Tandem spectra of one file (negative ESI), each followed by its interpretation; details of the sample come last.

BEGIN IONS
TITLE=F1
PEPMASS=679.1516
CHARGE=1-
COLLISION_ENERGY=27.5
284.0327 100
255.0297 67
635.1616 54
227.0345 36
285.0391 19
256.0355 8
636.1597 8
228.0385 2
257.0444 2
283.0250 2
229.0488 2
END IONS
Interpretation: C30H31O18-; most likely C30H32O18 as [M-H]-. No structure assigned. Likely class: Flavonoids.
Chance of each structure for C30H32O18 [M-H]-: Kaempferol 3-(6G-malonylneohesperidoside), CC1OC(OC2C(Oc3c(-c4ccc(O)cc4)oc4cc(O)cc(O)c4c3=O)OC(COC(=O)CC(=O)O)C(O)C2O)C(O)C(O)C1O (0.44) | none of these (0.56)
Assigned peaks: 227.0345 C13H7O4- | 284.0327 C15H8O6-• | 635.1616 C29H31O16- loss of CO2

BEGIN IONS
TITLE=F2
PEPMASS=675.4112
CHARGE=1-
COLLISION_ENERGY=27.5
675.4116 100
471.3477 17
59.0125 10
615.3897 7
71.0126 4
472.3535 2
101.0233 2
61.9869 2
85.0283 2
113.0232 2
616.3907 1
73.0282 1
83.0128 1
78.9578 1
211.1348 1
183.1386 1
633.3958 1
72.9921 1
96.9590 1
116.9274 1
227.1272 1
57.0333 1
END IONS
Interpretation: Ion formula C38H59O10-; adduct and structure open. Likely class: Prenol lipids.
Assigned peaks: 183.1386 C11H19O2- | 211.1348 C12H19O3- | 471.3477 C30H47O4- | 615.3897 C36H55O8- loss of C2H4O2 | 675.4116 precursor

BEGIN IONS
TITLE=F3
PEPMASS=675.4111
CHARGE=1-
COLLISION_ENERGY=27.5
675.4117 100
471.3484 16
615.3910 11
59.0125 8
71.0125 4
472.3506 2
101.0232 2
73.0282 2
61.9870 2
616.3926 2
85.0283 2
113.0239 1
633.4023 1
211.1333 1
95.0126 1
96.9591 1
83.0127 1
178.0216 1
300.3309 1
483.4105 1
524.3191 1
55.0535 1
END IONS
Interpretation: Ion formula C38H59O10-; adduct and structure open. Likely class: Prenol lipids.
Assigned peaks: 113.0239 C5H5O3- | 211.1333 C12H19O3- | 471.3484 C30H47O4- | 615.3910 C36H55O8- loss of C2H4O2 | 633.4023 C36H57O9- loss of C2H2O | 675.4117 precursor

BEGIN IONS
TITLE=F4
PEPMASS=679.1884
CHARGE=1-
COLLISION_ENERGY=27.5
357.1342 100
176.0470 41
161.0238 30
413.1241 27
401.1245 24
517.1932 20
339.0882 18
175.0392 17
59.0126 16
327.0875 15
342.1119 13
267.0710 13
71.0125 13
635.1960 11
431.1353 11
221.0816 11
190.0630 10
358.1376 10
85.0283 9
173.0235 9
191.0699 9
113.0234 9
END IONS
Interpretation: C31H35O17-; most likely C31H36O17 as [M-H]-. No structure assigned.
Assigned peaks: 161.0238 C9H5O3- | 175.0392 C10H7O3- | 176.0470 C10H8O3-• | 190.0630 C11H10O3-• | 221.0816 C12H13O4- | 327.0875 C18H15O6- | 339.0882 C19H15O6- | 342.1119 C19H18O6-• | 357.1342 C20H21O6- | 401.1245 C21H21O8- | 413.1241 C22H21O8- | 431.1353 C22H23O9-

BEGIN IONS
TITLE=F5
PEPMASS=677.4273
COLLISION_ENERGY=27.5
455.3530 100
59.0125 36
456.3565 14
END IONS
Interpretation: No confident match or formula.

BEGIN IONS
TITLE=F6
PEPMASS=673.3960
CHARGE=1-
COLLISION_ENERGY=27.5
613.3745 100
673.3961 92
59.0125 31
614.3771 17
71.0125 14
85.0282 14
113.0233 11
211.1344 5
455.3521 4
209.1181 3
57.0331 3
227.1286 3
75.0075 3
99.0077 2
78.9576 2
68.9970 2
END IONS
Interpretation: Ion formula C38H57O10-; adduct and structure open.
Assigned peaks: 211.1344 C12H19O3- | 455.3521 C30H47O3- | 613.3745 C36H53O8- loss of C2H4O2 | 673.3961 precursor

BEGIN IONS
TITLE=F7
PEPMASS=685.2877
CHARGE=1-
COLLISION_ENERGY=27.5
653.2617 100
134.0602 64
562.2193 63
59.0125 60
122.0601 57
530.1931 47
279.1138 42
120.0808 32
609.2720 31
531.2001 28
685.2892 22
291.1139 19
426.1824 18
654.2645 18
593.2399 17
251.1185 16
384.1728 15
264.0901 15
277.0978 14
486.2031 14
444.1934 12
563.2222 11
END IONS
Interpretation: C37H41N4O9-; most likely C37H42N4O9 as [M-H]-. No structure assigned. Likely class: Tetrapyrroles and derivatives.
Chance of each structure for C37H42N4O9 [M-H]-: C=CC1=C(C)C(Cc2[nH]c(C3c4[nH]c(Cc5[nH]c(C=O)c(C)c5CCOC(C)=O)c(C)c4C(=O)C3C(=O)OC)c(CCC(=O)O)c2C)NC1=O (in silico) (0.17) | none of these (0.83)
Assigned peaks: 122.0601 C5H6N4-• | 134.0602 C6H6N4-• | 251.1185 C16H15N2O- | 264.0901 C16H12N2O2-• | 277.0978 C17H13N2O2- | 279.1138 C17H15N2O2- | 291.1139 C18H15N2O2- | 384.1728 C24H22N3O2- | 426.1824 C26H24N3O3- | 444.1934 C26H26N3O4- | 486.2031 C28H28N3O5- | 530.1931 C29H28N3O7- | 531.2001 C29H29N3O7-• | 562.2193 C30H32N3O8- | 593.2399 C34H33N4O6- loss of C3H8O3 | 609.2720 C35H37N4O6- loss of C2H4O3 | 653.2617 C36H37N4O8- loss of CH4O | 685.2892 precursor

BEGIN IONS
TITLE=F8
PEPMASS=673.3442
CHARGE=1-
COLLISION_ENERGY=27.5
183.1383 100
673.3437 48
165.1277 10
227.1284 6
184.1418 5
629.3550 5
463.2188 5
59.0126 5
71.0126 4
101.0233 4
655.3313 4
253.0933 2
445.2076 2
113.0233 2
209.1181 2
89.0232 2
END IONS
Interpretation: C33H53O14-; most likely C33H54O14 as [M-H]-. No structure assigned.
Assigned peaks: 165.1277 C11H17O- | 183.1383 C11H19O2- | 227.1284 C12H19O4- | 463.2188 C21H35O11- | 629.3550 C32H53O12- loss of CO2 | 673.3437 precursor

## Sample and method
Species named by the depositors: Sesbania cannabina
Acquired on: Q Exactive
Study: Reference metabolome of Sesbania cannabina, several tissues, redundant spectra removed
